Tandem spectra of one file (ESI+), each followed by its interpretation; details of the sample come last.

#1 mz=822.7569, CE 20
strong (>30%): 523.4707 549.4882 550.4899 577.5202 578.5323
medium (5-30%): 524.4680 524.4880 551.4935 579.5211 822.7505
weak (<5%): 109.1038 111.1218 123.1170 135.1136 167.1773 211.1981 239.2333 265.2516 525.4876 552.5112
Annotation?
Level 3: TG 48:1 | C51H96O6 | [M+NH4]+. Observed at 520 s.
Peak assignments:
822.7505 C51H100NO6+ (precursor)
577.5202 C37H69O4+
549.4882 C35H65O4+
525.4876 C33H65O4+
524.4680 C32H62NO4+
523.4707 C33H63O4+
265.2516 C18H33O+

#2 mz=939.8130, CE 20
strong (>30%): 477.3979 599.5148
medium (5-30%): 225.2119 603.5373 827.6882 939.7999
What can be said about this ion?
Composition C59H107N2O6+; not identified further. Another ion of the same compound would help confirm this. Observed at 520 s.
Peak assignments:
827.6882 C51H91N2O6+
599.5148 C38H67N2O3+
477.3979 C33H51NO+•

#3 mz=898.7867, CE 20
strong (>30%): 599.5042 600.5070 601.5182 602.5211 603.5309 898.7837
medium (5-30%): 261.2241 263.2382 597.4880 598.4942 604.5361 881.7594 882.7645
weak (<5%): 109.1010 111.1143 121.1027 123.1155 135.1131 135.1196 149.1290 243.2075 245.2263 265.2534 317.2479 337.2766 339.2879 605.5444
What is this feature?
[M+NH4]+ of TG 54:5, C57H100O6 (rule-based lipid annotation). Observed at 520 s.
Peak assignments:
898.7837 C57H104NO6+ (precursor)
882.7645 C57H102O6+•
881.7594 C57H101O6+ (NH3 lost)
601.5182 C39H69O4+
599.5042 C39H67O4+
597.4880 C39H65O4+
339.2879 C21H39O3+
263.2382 C18H31O+
109.1010 C8H13+

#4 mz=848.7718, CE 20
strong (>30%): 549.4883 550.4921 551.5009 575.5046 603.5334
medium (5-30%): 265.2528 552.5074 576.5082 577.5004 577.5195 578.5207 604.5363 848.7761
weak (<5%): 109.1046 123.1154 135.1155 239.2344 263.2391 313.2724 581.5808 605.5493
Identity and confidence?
[M+NH4]+ of TG 50:2, C53H98O6 (rule-based lipid annotation). Observed at 522 s.
Peak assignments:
848.7761 C53H102NO6+ (precursor)
603.5334 C39H71O4+
577.5195 C37H69O4+
575.5046 C37H67O4+
551.5009 C35H67O4+
549.4883 C35H65O4+
265.2528 C18H33O+

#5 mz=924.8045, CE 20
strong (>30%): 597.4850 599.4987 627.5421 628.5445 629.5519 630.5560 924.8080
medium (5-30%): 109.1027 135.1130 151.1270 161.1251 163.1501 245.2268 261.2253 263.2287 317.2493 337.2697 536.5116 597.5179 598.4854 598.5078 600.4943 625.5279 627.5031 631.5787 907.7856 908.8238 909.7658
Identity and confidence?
Composition C59H106NO6+; not identified further. Likely class: Glycerolipids. Observed at 523 s.
Peak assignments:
924.8080 C59H106NO6+ (precursor)
631.5787 C45H75O+
630.5560 C41H74O4+•
629.5519 C41H73O4+
598.5078 C35H68NO6+
598.4854 C38H64NO4+
597.4850 C39H65O4+
317.2493 C21H33O2+
245.2268 C18H29+

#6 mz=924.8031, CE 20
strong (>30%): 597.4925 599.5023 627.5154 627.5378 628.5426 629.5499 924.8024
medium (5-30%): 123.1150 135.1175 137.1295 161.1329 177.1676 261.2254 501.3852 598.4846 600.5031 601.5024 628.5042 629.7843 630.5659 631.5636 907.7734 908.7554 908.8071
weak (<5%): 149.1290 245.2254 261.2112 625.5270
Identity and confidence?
Composition C59H106NO6+; not identified further. Observed at 521 s.
Peak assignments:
924.8024 C59H106NO6+ (precursor)
907.7734 C59H103O6+ (NH3 lost)
631.5636 C41H75O4+
630.5659 C37H76NO6+
629.5499 C41H73O4+
628.5426 C41H72O4+•
627.5378 C41H71O4+
599.5023 C39H67O4+
598.4846 C38H64NO4+
245.2254 C18H29+
161.1329 C12H17+
135.1175 C10H15+

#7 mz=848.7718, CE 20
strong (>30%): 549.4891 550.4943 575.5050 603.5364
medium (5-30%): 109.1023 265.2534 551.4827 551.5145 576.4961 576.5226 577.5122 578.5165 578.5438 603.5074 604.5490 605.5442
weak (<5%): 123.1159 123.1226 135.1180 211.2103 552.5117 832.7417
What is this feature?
[M+NH4]+ of TG 50:2, C53H98O6 (rule-based lipid annotation). Observed at 521 s.
Peak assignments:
604.5490 C35H74NO6+
603.5364 C39H71O4+
576.5226 C33H70NO6+
576.4961 C36H66NO4+
575.5050 C37H67O4+
549.4891 C35H65O4+
265.2534 C18H33O+

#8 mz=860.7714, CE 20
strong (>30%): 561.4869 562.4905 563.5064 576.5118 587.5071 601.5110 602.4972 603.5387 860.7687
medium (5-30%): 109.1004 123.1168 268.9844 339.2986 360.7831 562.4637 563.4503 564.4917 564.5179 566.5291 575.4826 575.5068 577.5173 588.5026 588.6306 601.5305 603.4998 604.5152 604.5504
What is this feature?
Lipid: TG 51:3 (C54H98O6, [M+NH4]+). Observed at 519 s.
Peak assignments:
860.7687 C54H102NO6+ (precursor)
604.5504 C35H74NO6+
587.5071 C38H67O4+
576.5118 C37H68O4+•
575.5068 C37H67O4+
563.5064 C36H67O4+
561.4869 C36H65O4+
123.1168 C9H15+
109.1004 C8H13+

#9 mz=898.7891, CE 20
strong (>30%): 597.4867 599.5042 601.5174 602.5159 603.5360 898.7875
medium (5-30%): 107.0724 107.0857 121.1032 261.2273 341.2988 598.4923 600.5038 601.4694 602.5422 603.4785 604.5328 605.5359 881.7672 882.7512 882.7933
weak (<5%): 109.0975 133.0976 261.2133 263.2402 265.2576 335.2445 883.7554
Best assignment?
Composition C57H104NO6+; not identified further. Observed at 523 s.
Peak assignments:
898.7875 C57H104NO6+ (precursor)
882.7512 C56H100NO6+ (CH4 lost)
604.5328 C38H70NO4+
603.5360 C39H71O4+
602.5159 C38H68NO4+
601.5174 C39H69O4+
599.5042 C39H67O4+
597.4867 C39H65O4+
335.2445 C17H35O6+
107.0857 C8H11+

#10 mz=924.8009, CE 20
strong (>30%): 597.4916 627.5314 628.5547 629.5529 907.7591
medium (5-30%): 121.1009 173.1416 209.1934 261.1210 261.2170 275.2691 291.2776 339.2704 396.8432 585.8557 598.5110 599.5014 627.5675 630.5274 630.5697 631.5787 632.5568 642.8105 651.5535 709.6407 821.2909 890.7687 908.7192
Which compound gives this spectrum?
Composition C59H106NO6+; not identified further. Observed at 526 s.
Peak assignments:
651.5535 C40H75O6+
631.5787 C45H75O+
630.5697 C37H76NO6+
629.5529 C41H73O4+
628.5547 C37H74NO6+
627.5675 C42H75O3+
627.5314 C41H71O4+
599.5014 C39H67O4+
121.1009 C9H13+

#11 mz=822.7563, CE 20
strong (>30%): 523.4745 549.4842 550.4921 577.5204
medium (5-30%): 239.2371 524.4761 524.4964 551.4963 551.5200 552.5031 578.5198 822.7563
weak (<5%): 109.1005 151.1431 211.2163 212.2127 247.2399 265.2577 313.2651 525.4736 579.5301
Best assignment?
triacylglycerol; TG 48:1; C51H96O6; [M+NH4]+. Observed at 522 s.
Peak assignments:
822.7563 C51H100NO6+ (precursor)
577.5204 C37H69O4+
523.4745 C33H63O4+
239.2371 C16H31O+
109.1005 C8H13+

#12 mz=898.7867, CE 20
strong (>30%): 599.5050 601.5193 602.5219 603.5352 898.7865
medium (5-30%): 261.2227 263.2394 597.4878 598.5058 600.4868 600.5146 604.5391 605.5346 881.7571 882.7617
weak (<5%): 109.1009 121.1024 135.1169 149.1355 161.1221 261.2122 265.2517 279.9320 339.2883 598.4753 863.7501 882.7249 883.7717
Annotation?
Level 3: TG 54:5 | C57H100O6 | [M+NH4]+. Observed at 521 s.
Peak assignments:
898.7865 C57H104NO6+ (precursor)
881.7571 C57H101O6+ (NH3 lost)
863.7501 C57H99O5+ (H2O + NH3 lost)
603.5352 C39H71O4+
601.5193 C39H69O4+
600.5146 C39H68O4+•
599.5050 C39H67O4+
598.5058 C35H68NO6+
597.4878 C39H65O4+
339.2883 C21H39O3+
261.2227 C18H29O+

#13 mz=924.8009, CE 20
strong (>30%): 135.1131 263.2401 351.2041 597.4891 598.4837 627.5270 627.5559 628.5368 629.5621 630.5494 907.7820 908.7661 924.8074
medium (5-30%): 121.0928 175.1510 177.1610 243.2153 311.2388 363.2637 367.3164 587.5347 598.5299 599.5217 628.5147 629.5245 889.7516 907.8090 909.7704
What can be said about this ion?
Composition C59H106NO6+; not identified further. Observed at 525 s.
Peak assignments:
924.8074 C59H106NO6+ (precursor)
908.7661 C58H102NO6+ (CH4 lost)
630.5494 C40H72NO4+
627.5559 C38H75O6+
599.5217 C36H71O6+
598.4837 C38H64NO4+
597.4891 C39H65O4+
351.2041 C19H29NO5+•
311.2388 C22H31O+

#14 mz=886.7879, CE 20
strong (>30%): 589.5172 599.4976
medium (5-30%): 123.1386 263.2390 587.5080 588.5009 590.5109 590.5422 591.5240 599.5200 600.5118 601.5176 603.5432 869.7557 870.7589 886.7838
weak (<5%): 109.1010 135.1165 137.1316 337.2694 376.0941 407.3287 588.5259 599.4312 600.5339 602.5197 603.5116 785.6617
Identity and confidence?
Composition C56H104NO6+; not identified further. Likely class: Glycerolipids. Observed at 524 s.
Peak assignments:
886.7838 C56H104NO6+ (precursor)
870.7589 C55H100NO6+ (CH4 lost)
869.7557 C56H101O6+ (NH3 lost)
601.5176 C39H69O4+
600.5339 C39H70NO3+
600.5118 C39H68O4+•
590.5109 C37H68NO4+
589.5172 C38H69O4+
588.5009 C37H66NO4+
137.1316 C10H17+
109.1010 C8H13+

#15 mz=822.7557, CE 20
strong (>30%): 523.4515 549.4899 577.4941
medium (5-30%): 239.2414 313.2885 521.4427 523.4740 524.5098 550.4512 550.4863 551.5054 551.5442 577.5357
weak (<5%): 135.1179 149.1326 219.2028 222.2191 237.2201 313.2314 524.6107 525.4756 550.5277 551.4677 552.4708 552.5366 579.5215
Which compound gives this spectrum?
Level 3: TG 48:1 | C51H96O6 | [M+NH4]+. Observed at 526 s.
Peak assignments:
551.5054 C35H67O4+
551.4677 C34H63O5+
550.4863 C34H64NO4+
549.4899 C35H65O4+
523.4740 C33H63O4+
313.2885 C23H37+
237.2201 C16H29O+
149.1326 C11H17+

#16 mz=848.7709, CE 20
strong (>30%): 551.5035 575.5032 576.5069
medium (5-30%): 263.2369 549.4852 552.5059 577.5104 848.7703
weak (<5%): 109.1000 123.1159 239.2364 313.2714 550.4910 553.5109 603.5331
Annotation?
Lipid: TG 50:2 (C53H98O6, [M+NH4]+). Observed at 525 s.
Peak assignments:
848.7703 C53H102NO6+ (precursor)
575.5032 C37H67O4+
551.5035 C35H67O4+
549.4852 C35H65O4+
263.2369 C18H31O+
239.2364 C16H31O+

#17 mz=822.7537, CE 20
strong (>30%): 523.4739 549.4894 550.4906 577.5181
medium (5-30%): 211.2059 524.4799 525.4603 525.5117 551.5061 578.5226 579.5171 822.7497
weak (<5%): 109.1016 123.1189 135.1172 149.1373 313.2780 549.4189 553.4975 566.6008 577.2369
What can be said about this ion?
Lipid: TG 48:1 (C51H96O6, [M+NH4]+). Sum composition; the individual chains are not resolved. Observed at 523 s.
Peak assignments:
822.7497 C51H100NO6+ (precursor)
577.5181 C37H69O4+
551.5061 C35H67O4+
549.4894 C35H65O4+
523.4739 C33H63O4+
211.2059 C14H27O+
109.1016 C8H13+

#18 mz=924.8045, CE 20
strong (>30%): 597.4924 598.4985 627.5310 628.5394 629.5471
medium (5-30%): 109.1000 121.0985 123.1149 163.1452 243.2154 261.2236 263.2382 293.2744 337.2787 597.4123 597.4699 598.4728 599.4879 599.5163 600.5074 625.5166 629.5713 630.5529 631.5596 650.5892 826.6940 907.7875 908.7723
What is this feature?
[M+NH4]+ of TG 56:6, C59H102O6 (rule-based lipid annotation). Observed at 524 s.
Peak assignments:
908.7723 C58H102NO6+ (CH4 lost)
826.6940 C52H92NO6+ (C7H14 lost)
650.5892 C44H76NO2+
629.5713 C38H77O6+
629.5471 C41H73O4+
628.5394 C41H72O4+•
627.5310 C41H71O4+
625.5166 C41H69O4+
599.4879 C38H65NO4+•
598.4985 C39H66O4+•
263.2382 C18H31O+

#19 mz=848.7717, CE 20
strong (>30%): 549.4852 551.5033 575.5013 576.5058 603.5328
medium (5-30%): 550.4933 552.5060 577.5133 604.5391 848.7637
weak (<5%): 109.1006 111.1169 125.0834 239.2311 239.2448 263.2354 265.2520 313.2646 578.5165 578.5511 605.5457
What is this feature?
[M+NH4]+ of TG 50:2, C53H98O6 (rule-based lipid annotation). Observed at 522 s.
Peak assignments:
848.7637 C53H102NO6+ (precursor)
603.5328 C39H71O4+
575.5013 C37H67O4+
551.5033 C35H67O4+
549.4852 C35H65O4+
263.2354 C18H31O+

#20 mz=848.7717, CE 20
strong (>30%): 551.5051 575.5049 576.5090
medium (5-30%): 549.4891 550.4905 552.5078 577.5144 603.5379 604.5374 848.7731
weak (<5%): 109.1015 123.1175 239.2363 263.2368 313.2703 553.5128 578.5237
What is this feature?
[M+NH4]+ of TG 50:2, C53H98O6 (rule-based lipid annotation). Observed at 523 s.
Peak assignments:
848.7731 C53H102NO6+ (precursor)
603.5379 C39H71O4+
575.5049 C37H67O4+
551.5051 C35H67O4+
549.4891 C35H65O4+
263.2368 C18H31O+
239.2363 C16H31O+

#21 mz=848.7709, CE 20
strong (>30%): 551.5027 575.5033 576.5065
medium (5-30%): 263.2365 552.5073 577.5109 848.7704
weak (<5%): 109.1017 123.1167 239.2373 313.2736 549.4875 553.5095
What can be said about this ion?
Lipid: TG 50:2 (C53H98O6, [M+NH4]+). Observed at 526 s.
Peak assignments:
848.7704 C53H102NO6+ (precursor)
575.5033 C37H67O4+
551.5027 C35H67O4+
263.2365 C18H31O+
239.2373 C16H31O+

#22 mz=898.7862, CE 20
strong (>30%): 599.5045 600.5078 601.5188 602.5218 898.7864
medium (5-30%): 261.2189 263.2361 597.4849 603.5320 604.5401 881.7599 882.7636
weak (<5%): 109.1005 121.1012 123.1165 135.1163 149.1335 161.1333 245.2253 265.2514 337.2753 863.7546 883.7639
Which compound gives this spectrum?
[M+NH4]+ of TG 54:5, C57H100O6 (rule-based lipid annotation). Observed at 519 s.
Peak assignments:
898.7864 C57H104NO6+ (precursor)
882.7636 C57H102O6+•
881.7599 C57H101O6+ (NH3 lost)
603.5320 C39H71O4+
601.5188 C39H69O4+
599.5045 C39H67O4+
597.4849 C39H65O4+
265.2514 C18H33O+
263.2361 C18H31O+
135.1163 C10H15+

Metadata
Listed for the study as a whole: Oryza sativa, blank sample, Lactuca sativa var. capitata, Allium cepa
Mass spectrometer: Waters Xevo G2 Q-Tof
This injection: cultivar: Tachisuzuka; tissue: caryopsis; organism: Oryza sativa
Data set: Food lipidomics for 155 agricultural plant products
